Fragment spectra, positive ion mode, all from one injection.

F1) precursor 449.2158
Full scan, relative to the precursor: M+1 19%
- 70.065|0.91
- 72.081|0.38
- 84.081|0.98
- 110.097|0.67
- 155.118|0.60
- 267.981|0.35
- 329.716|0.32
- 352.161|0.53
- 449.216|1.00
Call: Ion formula C20H34KN4O5+; adduct and structure open. Likely class: Polypeptides. This ion alone may not settle the call. (p = 0.96). RT = 5.3 min CE 50.
Peak formulas, by exact mass: 70.065 = C4H8N+; 72.081 = C4H10N+; 84.081 = C5H10N+; 110.097 = C7H12N+; 155.118 = C8H15N2O+; 449.216 = precursor

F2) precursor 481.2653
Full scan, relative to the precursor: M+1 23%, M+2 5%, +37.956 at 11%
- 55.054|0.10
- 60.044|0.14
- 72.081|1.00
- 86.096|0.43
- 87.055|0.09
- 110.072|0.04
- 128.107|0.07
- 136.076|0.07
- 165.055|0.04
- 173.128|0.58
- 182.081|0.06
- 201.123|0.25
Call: Ion formula C23H37N4O7+; adduct and structure open. Likely class: Polypeptides. (p = 1.00). RT = 5.3 min CE 50.
Peak formulas, by exact mass: 55.054 = C4H7+; 60.044 = C2H6NO+; 72.081 = C4H10N+; 86.096 = C5H12N+; 87.055 = C3H7N2O+; 110.072 = C5H8N3+; 128.107 = C7H14NO+; 136.076 = C8H10NO+; 173.128 = C8H17N2O2+; 182.081 = C9H12NO3+; 201.123 = C9H17N2O3+

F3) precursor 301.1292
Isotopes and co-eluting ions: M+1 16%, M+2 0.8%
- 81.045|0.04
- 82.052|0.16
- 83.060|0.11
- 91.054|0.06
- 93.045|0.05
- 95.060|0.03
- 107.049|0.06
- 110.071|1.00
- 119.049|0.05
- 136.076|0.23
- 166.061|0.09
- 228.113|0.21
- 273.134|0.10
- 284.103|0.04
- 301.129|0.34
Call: C15H17N4O3+; most likely C15H16N4O3 as [M+H]+. No structure assigned. Likely class: Carboxylic acids and derivatives. (p = 0.93). RT = 5.3 min CE 50.
Structure candidates, most likely first: 19% O=C1NC(Cc2cnc[nH]2)C(=O)NC1Cc1ccc(O)cc1 as [M+H]+ (in silico); 5% YH dipeptide, NC(Cc1ccc(O)cc1)C(=O)NC(Cc1cnc[nH]1)C(=O)O as [M+H-H2O]+; 76% none of these
Peak formulas, by exact mass: 81.045 = C4H5N2+; 83.060 = C4H7N2+; 91.054 = C7H7+; 93.045 = C5H5N2+; 107.049 = C7H7O+ (loss of C8H10N4O2); 110.071 = C5H8N3+ (loss of C10H9NO3); 119.049 = C8H7O+ (loss of C7H10N4O2); 136.076 = C8H10NO+ (loss of C7H7N3O2); 166.061 = C7H8N3O2+ (loss of C8H9NO); 228.113 = C13H14N3O+ (loss of C2H3NO2); 273.134 = C14H17N4O2+ (loss of CO); 284.103 = C15H14N3O3+ (loss of NH3); 301.129 = precursor

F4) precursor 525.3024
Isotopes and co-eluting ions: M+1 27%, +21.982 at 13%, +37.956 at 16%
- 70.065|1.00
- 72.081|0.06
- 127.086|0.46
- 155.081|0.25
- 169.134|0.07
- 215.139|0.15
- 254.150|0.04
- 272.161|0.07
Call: Ion formula C24H41N6O7+; adduct and structure open. Likely class: Polypeptides. (p = 0.99). RT = 5.3 min CE 50.
Peak formulas, by exact mass: 70.065 = C4H8N+; 72.081 = C4H10N+; 127.086 = C6H11N2O+; 155.081 = C7H11N2O2+; 169.134 = C9H17N2O+; 215.139 = C10H19N2O3+; 272.161 = C12H22N3O4+

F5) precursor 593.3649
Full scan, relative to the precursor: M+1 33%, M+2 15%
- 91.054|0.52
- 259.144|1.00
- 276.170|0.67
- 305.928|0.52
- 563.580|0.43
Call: Unassigned. RT = 5.4 min CE 50.

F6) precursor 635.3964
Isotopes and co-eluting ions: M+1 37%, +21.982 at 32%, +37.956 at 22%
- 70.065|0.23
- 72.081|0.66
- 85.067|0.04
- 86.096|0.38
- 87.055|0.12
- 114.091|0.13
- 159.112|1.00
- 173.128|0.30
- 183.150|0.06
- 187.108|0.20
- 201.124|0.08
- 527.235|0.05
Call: Ion formula C28H55N6O10+; adduct and structure open. This ion alone may not settle the call. (p = 0.96). RT = 5.4 min CE 50.
Peak formulas, by exact mass: 70.065 = C4H8N+; 72.081 = C4H10N+; 86.096 = C5H12N+; 87.055 = C3H7N2O+; 114.091 = C6H12NO+; 159.112 = C7H15N2O2+; 173.128 = C8H17N2O2+; 183.150 = C10H19N2O+; 187.108 = C8H15N2O3+; 201.124 = C9H17N2O3+

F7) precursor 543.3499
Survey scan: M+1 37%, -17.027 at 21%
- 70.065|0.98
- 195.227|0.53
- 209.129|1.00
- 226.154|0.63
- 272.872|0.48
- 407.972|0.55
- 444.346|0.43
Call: No confident match or formula. RT = 5.4 min CE 50.

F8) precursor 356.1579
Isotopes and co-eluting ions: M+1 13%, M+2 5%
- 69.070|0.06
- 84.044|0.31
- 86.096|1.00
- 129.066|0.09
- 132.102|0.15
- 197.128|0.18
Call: C14H27KN3O5+; most likely C14H27N3O5 as [M+K]+. No structure assigned. This ion alone may not settle the call. (p = 0.90). RT = 5.4 min CE 50.
Peak formulas, by exact mass: 69.070 = C5H9+; 84.044 = C4H6NO+; 86.096 = C5H12N+; 129.066 = C5H9N2O2+; 132.102 = C6H14NO2+; 197.128 = C10H17N2O2+ (loss of C4H10KNO3)

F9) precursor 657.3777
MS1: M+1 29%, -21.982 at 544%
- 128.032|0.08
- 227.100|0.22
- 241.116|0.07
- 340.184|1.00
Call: Ion formula C28H54N6NaO10+; adduct and structure open. (p = 0.98). RT = 5.4 min CE 50.
Peak formulas, by exact mass: 128.032 = C3H7NNaO3+; 227.100 = C8H16N2NaO4+; 340.184 = C14H27N3NaO5+

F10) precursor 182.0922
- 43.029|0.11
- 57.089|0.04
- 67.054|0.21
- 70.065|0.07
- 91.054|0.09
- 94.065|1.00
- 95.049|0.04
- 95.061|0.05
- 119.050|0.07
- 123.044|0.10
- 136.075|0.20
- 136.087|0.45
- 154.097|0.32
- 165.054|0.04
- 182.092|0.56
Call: C8H12N3O2+; most likely C8H11N3O2 as [M+H]+. No structure assigned. Likely class: Diazines. (p = 0.99). RT = 5.4 min CE 50.
Structure candidates for C8H11N3O2 [M+H]+, most likely first: 31% 2-amino-6-propan-2-ylpyrimidine-4-carboxylic acid, CC(C)c1cc(C(=O)O)nc(N)n1; 5% CCCc1cc(C(=O)O)nc(N)n1 (in silico); 64% none of these
Peak formulas, by exact mass: 67.054 = C5H7+ (loss of C3H5N3O2); 70.065 = C4H8N+ (loss of C4H4N2O2); 91.054 = C7H7+ (loss of CH5N3O2); 94.065 = C6H8N+ (loss of C2H4N2O2); 95.049 = C6H7O+ (loss of C2H5N3O); 95.061 = C5H7N2+ (loss of C3H5NO2); 123.044 = C7H7O2+ (loss of CH5N3); 136.087 = C7H10N3+ (loss of CH2O2); 154.097 = C7H12N3O+ (loss of CO); 182.092 = precursor

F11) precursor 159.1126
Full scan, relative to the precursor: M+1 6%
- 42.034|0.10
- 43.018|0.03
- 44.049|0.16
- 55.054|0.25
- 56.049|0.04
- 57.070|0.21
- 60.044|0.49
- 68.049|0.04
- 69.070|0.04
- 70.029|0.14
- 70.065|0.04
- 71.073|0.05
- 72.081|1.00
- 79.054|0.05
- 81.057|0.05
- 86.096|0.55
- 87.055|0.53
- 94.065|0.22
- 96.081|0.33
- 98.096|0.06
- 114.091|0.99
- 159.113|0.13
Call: Ion formula C7H15N2O2+; adduct and structure open. Likely class: Carboxylic acids and derivatives. (p = 1.00). RT = 5.4 min CE 50.
Peak formulas, by exact mass: 42.034 = C2H4N+ (loss of C5H11NO2); 44.049 = C2H6N+ (loss of C5H9NO2); 55.054 = C4H7+ (loss of C3H8N2O2); 56.049 = C3H6N+ (loss of C4H9NO2); 57.070 = C4H9+ (loss of C3H6N2O2); 60.044 = C2H6NO+ (loss of C5H9NO); 70.029 = C3H4NO+ (loss of C4H11NO); 70.065 = C4H8N+ (loss of C3H7NO2); 72.081 = C4H10N+ (loss of C3H5NO2); 79.054 = C6H7+ (loss of CH8N2O2); 86.096 = C5H12N+ (loss of C2H3NO2); 87.055 = C3H7N2O+ (loss of C4H8O); 94.065 = C6H8N+ (loss of CH7NO2); 96.081 = C6H10N+ (loss of CH5NO2); 98.096 = C6H12N+ (loss of CH3NO2); 114.091 = C6H12NO+ (loss of CH3NO); 159.113 = precursor

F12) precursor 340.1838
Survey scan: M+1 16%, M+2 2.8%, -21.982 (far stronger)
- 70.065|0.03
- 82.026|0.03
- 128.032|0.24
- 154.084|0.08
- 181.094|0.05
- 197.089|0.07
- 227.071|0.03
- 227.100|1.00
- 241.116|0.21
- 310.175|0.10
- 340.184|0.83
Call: C14H27N3NaO5+; most likely C14H27N3O5 as [M+Na]+. No structure assigned. (p = 1.00). RT = 5.4 min CE 50.
Structure candidates for C14H27N3O5 [M+Na]+, most likely first: 13% Val-Ser-Leu, CC(C)CC(NC(=O)C(CO)NC(=O)C(N)C(C)C)C(=O)O; 5% Val-Ser-Ile, CCC(C)C(NC(=O)C(CO)NC(=O)C(N)C(C)C)C(=O)O; 4% Ser-Val-Leu, CC(C)CC(NC(=O)C(NC(=O)C(N)CO)C(C)C)C(=O)O; 78% none of these
Peak formulas, by exact mass: 128.032 = C3H7NNaO3+; 154.084 = C6H13NNaO2+ (loss of C8H14N2O3); 181.094 = C7H14N2NaO2+ (loss of C7H13NO3); 197.089 = C7H14N2NaO3+ (loss of C7H13NO2); 227.100 = C8H16N2NaO4+ (loss of C6H11NO); 241.116 = C9H18N2NaO4+ (loss of C5H9NO); 340.184 = precursor

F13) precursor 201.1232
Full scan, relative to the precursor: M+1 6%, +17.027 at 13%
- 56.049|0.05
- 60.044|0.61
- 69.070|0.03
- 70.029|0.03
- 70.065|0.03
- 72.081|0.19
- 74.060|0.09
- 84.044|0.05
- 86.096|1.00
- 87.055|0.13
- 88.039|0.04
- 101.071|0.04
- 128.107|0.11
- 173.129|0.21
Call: Ion formula C9H17N2O3+; adduct and structure open. (p = 1.00). RT = 5.4 min CE 50.
Peak formulas, by exact mass: 56.049 = C3H6N+ (loss of C6H11NO3); 60.044 = C2H6NO+ (loss of C7H11NO2); 72.081 = C4H10N+ (loss of C5H7NO3); 74.060 = C3H8NO+ (loss of C6H9NO2); 84.044 = C4H6NO+ (loss of C5H11NO2); 86.096 = C5H12N+ (loss of C4H5NO3); 87.055 = C3H7N2O+ (loss of C6H10O2); 128.107 = C7H14NO+ (loss of C2H3NO2); 173.129 = C8H17N2O2+ (loss of CO)

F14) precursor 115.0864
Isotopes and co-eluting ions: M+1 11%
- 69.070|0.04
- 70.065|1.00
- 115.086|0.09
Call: Ion formula C5H11N2O+; adduct and structure open. Likely class: Carboxylic acids and derivatives. May be an in-source fragment. (p = 1.00). RT = 5.4 min CE 50.
Peak formulas, by exact mass: 70.065 = C4H8N+ (loss of CH3NO); 115.086 = precursor

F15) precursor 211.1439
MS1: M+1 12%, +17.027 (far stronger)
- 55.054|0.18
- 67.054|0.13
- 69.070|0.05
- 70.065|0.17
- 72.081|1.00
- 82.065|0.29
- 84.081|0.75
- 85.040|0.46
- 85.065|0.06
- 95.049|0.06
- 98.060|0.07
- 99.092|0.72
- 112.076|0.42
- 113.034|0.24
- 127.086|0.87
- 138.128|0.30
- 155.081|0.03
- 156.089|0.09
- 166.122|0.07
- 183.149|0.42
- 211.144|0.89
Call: Ion formula C11H19N2O2+; adduct and structure open. Likely class: Carboxylic acids and derivatives. (p = 1.00). RT = 5.4 min CE 50.
Peak formulas, by exact mass: 55.054 = C4H7+ (loss of C7H12N2O2); 67.054 = C5H7+ (loss of C6H12N2O2); 69.070 = C5H9+ (loss of C6H10N2O2); 70.065 = C4H8N+ (loss of C7H11NO2); 72.081 = C4H10N+ (loss of C7H9NO2); 82.065 = C5H8N+ (loss of C6H11NO2); 84.081 = C5H10N+ (loss of C6H9NO2); 85.040 = C3H5N2O+ (loss of C8H14O); 85.065 = C5H9O+ (loss of C6H10N2O); 95.049 = C6H7O+ (loss of C5H12N2O); 98.060 = C5H8NO+ (loss of C6H11NO); 99.092 = C5H11N2+ (loss of C6H8O2); 112.076 = C6H10NO+ (loss of C5H9NO); 113.034 = C4H5N2O2+ (loss of C7H14); 127.086 = C6H11N2O+ (loss of C5H8O); 138.128 = C9H16N+ (loss of C2H3NO2); 166.122 = C10H16NO+ (loss of CH3NO); 183.149 = C10H19N2O+ (loss of CO); 211.144 = precursor

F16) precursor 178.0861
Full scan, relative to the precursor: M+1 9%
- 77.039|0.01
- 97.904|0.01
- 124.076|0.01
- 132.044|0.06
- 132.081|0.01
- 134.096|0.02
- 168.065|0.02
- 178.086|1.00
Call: Ion formula C10H12NO2+; adduct and structure open. (p = 0.99). RT = 5.4 min CE 50.
Peak formulas, by exact mass: 77.039 = C6H5+ (loss of C4H7NO2); 124.076 = C7H10NO+ (loss of C3H2O); 132.044 = C8H6NO+ (loss of C2H6O); 132.081 = C9H10N+ (loss of CH2O2); 134.096 = C9H12N+ (loss of CO2); 178.086 = precursor

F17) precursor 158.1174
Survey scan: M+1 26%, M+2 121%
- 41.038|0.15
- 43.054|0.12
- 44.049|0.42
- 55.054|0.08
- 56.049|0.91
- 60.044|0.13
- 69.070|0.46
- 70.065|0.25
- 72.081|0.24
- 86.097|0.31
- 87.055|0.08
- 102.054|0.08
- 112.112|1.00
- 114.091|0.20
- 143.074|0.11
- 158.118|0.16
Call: Unknown. RT = 5.5 min CE 50.

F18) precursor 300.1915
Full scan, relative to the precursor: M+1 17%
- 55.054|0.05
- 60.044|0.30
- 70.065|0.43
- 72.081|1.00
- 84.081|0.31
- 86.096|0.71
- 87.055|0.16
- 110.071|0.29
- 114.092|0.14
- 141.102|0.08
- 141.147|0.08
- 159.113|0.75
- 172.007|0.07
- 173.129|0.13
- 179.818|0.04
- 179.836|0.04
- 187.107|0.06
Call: Best ion formula, uncertain: C14H26N3O4+. (p = 0.79). RT = 5.5 min CE 50.
Peak formulas, by exact mass: 55.054 = C4H7+; 60.044 = C2H6NO+; 70.065 = C4H8N+; 72.081 = C4H10N+; 84.081 = C5H10N+; 86.096 = C5H12N+; 87.055 = C3H7N2O+; 110.071 = C5H8N3+ (loss of C9H18O4); 114.092 = C6H12NO+ (loss of C8H14N2O3); 141.102 = C7H13N2O+ (loss of C7H13NO3); 159.113 = C7H15N2O2+ (loss of C7H11NO2); 173.129 = C8H17N2O2+ (loss of C6H9NO2); 187.107 = C8H15N2O3+ (loss of C6H11NO)

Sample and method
Instrument: Thermo Orbitrap Exploris 240
Run type: pooled QC
Sample metadata: material: Bacterial cells
Title: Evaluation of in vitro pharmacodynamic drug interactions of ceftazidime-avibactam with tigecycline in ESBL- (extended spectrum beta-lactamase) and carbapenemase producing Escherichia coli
